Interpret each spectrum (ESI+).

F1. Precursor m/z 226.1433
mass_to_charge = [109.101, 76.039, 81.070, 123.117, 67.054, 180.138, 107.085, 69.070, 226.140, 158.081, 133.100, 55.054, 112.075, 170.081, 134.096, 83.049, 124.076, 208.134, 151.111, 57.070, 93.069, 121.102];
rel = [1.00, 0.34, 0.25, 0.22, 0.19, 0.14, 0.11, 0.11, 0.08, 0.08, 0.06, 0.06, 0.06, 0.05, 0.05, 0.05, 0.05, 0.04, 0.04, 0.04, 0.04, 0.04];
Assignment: The ion is C12H20NO3+. Class: Carboxylic acids and derivatives. Retention time: 260 s.
Peak formulas, by exact mass: 55.054 C4H7+ | 67.054 C5H7+ | 69.070 C5H9+ | 76.039 C2H6NO2+ | 81.070 C6H9+ | 83.049 C5H7O+ | 107.085 C8H11+ | 109.101 C8H13+ | 112.075 C6H10NO+ | 123.117 C9H15+ | 124.076 C7H10NO+ | 133.100 C10H13+ (C2H7NO3 lost) | 134.096 C9H12N+ (C3H8O3 lost) | 151.111 C10H15O+ (C2H5NO2 lost) | 158.081 C7H12NO3+ (C5H8 lost) | 170.081 C8H12NO3+ (C4H8 lost) | 180.138 C11H18NO+ (CH2O2 lost)

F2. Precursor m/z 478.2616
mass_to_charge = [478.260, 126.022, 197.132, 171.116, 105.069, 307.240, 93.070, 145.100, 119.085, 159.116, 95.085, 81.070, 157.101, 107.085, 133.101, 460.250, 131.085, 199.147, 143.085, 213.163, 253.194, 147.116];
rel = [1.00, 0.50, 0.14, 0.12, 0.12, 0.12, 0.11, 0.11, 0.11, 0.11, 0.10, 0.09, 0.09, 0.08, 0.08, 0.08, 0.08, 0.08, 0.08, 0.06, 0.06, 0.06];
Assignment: Level 3: related to the [M+H-H2O]+ ion of (((3a,23R)-3,23-dihydroxy-24-oxocholan-24-yl)amino)ethanesulfonic acid, CC(CC(O)C(=O)NCCS(=O)(=O)O)C1CCC2C3CCC4CC(O)CCC4(C)C3CCC12C, with -H4 (-4.0313 Da). That gives C26H40NO5S+. The formula is firmer than the structure. Retention time: 300 s.
Peak formulas, by exact mass: 81.070 C6H9+ | 93.070 C7H9+ | 95.085 C7H11+ | 105.069 C8H9+ | 107.085 C8H11+ | 119.085 C9H11+ | 126.022 C2H8NO3S+ | 131.085 C10H11+ | 133.101 C10H13+ | 143.085 C11H11+ | 145.100 C11H13+ | 147.116 C11H15+ | 157.101 C12H13+ | 159.116 C12H15+ | 171.116 C13H15+ | 197.132 C15H17+ | 199.147 C15H19+ | 213.163 C16H21+ | 253.194 C19H25+ | 307.240 C23H31+ | 478.260 precursor

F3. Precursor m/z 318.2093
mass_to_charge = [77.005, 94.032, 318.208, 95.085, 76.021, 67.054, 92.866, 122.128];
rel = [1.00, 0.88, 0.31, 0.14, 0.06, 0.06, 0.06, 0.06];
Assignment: The ion is C16H32NO3S+. Retention time: 342 s.
Peak formulas, by exact mass: 67.054 C5H7+ | 76.021 C2H6NS+ | 77.005 C2H5OS+ | 94.032 C2H8NOS+ | 95.085 C7H11+ | 318.208 precursor

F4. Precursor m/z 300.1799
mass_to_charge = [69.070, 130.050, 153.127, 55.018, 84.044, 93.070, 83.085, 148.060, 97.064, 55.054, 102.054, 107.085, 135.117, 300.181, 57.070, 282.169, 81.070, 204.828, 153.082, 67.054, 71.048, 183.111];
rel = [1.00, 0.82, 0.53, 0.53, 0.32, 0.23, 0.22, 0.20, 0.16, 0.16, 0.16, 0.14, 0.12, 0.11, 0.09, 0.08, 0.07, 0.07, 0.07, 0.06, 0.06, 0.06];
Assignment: The ion is C15H26NO5+. Class: Carboxylic acids and derivatives. Retention time: 343 s.
Peak formulas, by exact mass: 55.018 C3H3O+ | 55.054 C4H7+ | 57.070 C4H9+ | 67.054 C5H7+ | 69.070 C5H9+ | 71.048 C4H7O+ | 81.070 C6H9+ | 83.085 C6H11+ | 84.044 C4H6NO+ | 93.070 C7H9+ | 97.064 C6H9O+ | 102.054 C4H8NO2+ | 107.085 C8H11+ | 130.050 C5H8NO3+ | 135.117 C10H15+ | 148.060 C5H10NO4+ | 153.127 C10H17O+ | 282.169 C15H24NO4+ (H2O lost) | 300.181 precursor

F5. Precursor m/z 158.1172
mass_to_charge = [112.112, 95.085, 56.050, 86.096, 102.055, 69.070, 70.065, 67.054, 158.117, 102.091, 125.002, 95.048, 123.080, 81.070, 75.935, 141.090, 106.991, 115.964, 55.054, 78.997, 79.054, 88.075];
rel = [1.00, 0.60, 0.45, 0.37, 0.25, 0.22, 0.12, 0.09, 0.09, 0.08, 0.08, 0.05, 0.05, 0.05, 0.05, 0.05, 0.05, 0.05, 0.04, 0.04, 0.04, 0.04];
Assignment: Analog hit: 1-Aminocyclohexanecarboxylic acid | NC1(C(=O)O)CCCCC1 | [M+H]+ | delta +14.0157 | +CH2. Formula C8H15NO2, [M+H]+. Treat the relationship as a lead only. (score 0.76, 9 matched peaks). Retention time: 342 s.
Peak formulas, by exact mass: 55.054 C4H7+ | 56.050 C3H6N+ | 67.054 C5H7+ (C3H9NO2 lost) | 69.070 C5H9+ (C3H7NO2 lost) | 70.065 C4H8N+ (C4H8O2 lost) | 79.054 C6H7+ (C2H9NO2 lost) | 81.070 C6H9+ (C2H7NO2 lost) | 95.048 C6H7O+ (C2H9NO lost) | 95.085 C7H11+ (CH5NO2 lost) | 112.112 C7H14N+ (CH2O2 lost) | 123.080 C8H11O+ (H2O + NH3 lost) | 141.090 C8H13O2+ (NH3 lost) | 158.117 precursor

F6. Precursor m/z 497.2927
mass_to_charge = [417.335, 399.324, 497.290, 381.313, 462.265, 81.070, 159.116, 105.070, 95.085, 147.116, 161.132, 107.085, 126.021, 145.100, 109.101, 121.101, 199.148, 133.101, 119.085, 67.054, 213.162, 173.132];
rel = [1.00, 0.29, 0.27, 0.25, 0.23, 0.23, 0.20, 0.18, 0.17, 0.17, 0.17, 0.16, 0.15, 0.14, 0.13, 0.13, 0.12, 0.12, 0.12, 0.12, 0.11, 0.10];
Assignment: The ion is C27H45O6S+. Class: Steroids and steroid derivatives. Retention time: 330 s.
Peak formulas, by exact mass: 67.054 C5H7+ | 81.070 C6H9+ | 95.085 C7H11+ | 105.070 C8H9+ | 107.085 C8H11+ | 109.101 C8H13+ | 119.085 C9H11+ | 121.101 C9H13+ | 133.101 C10H13+ | 145.100 C11H13+ | 147.116 C11H15+ | 159.116 C12H15+ | 161.132 C12H17+ | 173.132 C13H17+ | 199.148 C15H19+ | 213.162 C16H21+ | 399.324 C27H43O2+ (H2O4S lost) | 417.335 C27H45O3+ (SO3 lost) | 497.290 precursor

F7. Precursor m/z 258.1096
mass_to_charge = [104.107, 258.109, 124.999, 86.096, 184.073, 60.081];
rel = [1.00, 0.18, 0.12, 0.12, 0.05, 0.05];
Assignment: Putatively Glycero-3-phosphocholine (C8H21NO6P, [M]+): C[N+](C)(C)CCOP(=O)(O)OCC(O)CO. Class: Lipids and lipid-like molecules > Glycerophospholipids. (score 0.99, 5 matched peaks). Retention time: 68 s.
Peak formulas, by exact mass: 60.081 C3H10N+ | 86.096 C5H12N+ | 104.107 C5H14NO+ | 124.999 C2H6O4P+ | 184.073 C5H15NO4P+ (C3H6O2 lost) | 258.109 precursor

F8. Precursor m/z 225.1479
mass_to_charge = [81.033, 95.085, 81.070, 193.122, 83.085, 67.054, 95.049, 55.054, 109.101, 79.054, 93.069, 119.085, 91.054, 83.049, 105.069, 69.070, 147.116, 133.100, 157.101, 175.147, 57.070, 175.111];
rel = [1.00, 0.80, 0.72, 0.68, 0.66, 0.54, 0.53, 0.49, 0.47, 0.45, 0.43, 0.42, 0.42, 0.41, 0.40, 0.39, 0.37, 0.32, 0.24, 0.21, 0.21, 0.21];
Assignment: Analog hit: FA 18:3;O2 | [M+H-H2O]+ | delta -68.0626 | -C5H8. Ion formula C13H21O3+. Treat the relationship as a lead only. Retention time: 71 s.
Peak formulas, by exact mass: 55.054 C4H7+ | 67.054 C5H7+ | 69.070 C5H9+ | 79.054 C6H7+ | 81.033 C5H5O+ | 81.070 C6H9+ | 83.049 C5H7O+ | 83.085 C6H11+ | 91.054 C7H7+ | 93.069 C7H9+ | 95.049 C6H7O+ | 95.085 C7H11+ | 105.069 C8H9+ | 109.101 C8H13+ | 119.085 C9H11+ | 133.100 C10H13+ (C3H8O3 lost) | 147.116 C11H15+ (C2H6O3 lost) | 157.101 C12H13+ (CH8O3 lost)

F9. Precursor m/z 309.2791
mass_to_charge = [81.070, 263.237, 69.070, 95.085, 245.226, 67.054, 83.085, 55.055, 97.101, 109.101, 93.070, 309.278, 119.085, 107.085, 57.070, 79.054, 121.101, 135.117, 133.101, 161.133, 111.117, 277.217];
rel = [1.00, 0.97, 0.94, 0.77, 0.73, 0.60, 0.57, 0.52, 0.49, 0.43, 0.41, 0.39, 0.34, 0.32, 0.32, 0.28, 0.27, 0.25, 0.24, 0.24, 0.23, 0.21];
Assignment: Ion C20H37O2+, likely [M+H]+ of C20H36O2; structure open. Class: Fatty Acyls. Retention time: 114 s.
Peak formulas, by exact mass: 55.055 C4H7+ | 57.070 C4H9+ | 67.054 C5H7+ | 69.070 C5H9+ | 79.054 C6H7+ | 81.070 C6H9+ | 83.085 C6H11+ | 93.070 C7H9+ | 95.085 C7H11+ | 97.101 C7H13+ | 107.085 C8H11+ | 109.101 C8H13+ | 111.117 C8H15+ | 119.085 C9H11+ | 121.101 C9H13+ | 133.101 C10H13+ | 135.117 C10H15+ | 161.133 C12H17+ | 245.226 C18H29+ (C2H8O2 lost) | 263.237 C18H31O+ (C2H6O lost) | 309.278 precursor

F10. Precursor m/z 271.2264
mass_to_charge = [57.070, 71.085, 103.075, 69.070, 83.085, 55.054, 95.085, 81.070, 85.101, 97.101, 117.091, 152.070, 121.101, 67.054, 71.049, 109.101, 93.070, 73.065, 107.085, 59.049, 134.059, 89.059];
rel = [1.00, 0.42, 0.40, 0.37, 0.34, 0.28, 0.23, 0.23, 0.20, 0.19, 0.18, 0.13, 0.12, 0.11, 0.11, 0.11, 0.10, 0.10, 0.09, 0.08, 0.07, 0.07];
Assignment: Level 3: related to FA 14:1, with +C2H4O (+44.0262 Da). Formula C16H30O3, [M+H]+. Treat the relationship as a lead only. Retention time: 97 s.
Peak formulas, by exact mass: 55.054 C4H7+ | 57.070 C4H9+ | 59.049 C3H7O+ | 67.054 C5H7+ | 69.070 C5H9+ | 71.049 C4H7O+ | 71.085 C5H11+ | 73.065 C4H9O+ | 81.070 C6H9+ | 83.085 C6H11+ | 85.101 C6H13+ | 93.070 C7H9+ | 95.085 C7H11+ | 97.101 C7H13+ | 103.075 C5H11O2+ | 107.085 C8H11+ | 109.101 C8H13+ | 117.091 C6H13O2+ | 121.101 C9H13+

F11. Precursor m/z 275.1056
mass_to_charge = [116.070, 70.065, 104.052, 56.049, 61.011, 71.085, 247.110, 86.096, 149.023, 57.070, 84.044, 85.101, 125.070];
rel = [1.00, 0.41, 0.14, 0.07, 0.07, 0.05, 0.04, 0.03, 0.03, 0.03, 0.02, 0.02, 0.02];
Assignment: Ion C11H19N2O4S+, likely [M+H]+ of C11H18N2O4S; structure open. Class: Carboxylic acids and derivatives. Retention time: 228 s.
Peak formulas, by exact mass: 56.049 C3H6N+ | 61.011 C2H5S+ | 70.065 C4H8N+ | 71.085 C5H11+ | 104.052 C4H10NS+ | 116.070 C5H10NO2+ | 247.110 C10H19N2O3S+ (CO lost)
Candidates for C11H18N2O4S [M+H]+, with the chance of each: 0.23 CSCCC(NC=O)C(=O)N1CCCC1C(=O)O (in silico) | 0.77 other

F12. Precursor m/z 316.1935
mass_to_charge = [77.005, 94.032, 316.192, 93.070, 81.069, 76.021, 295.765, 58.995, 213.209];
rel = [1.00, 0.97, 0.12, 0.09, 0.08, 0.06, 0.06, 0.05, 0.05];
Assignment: The ion is C16H30NO3S+. Retention time: 326 s.
Peak formulas, by exact mass: 58.995 C2H3S+ | 76.021 C2H6NS+ | 77.005 C2H5OS+ | 81.069 C6H9+ | 93.070 C7H9+ | 94.032 C2H8NOS+ | 316.192 precursor

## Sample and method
Organism: Mus musculus
Instrument: Q Exactive
Project: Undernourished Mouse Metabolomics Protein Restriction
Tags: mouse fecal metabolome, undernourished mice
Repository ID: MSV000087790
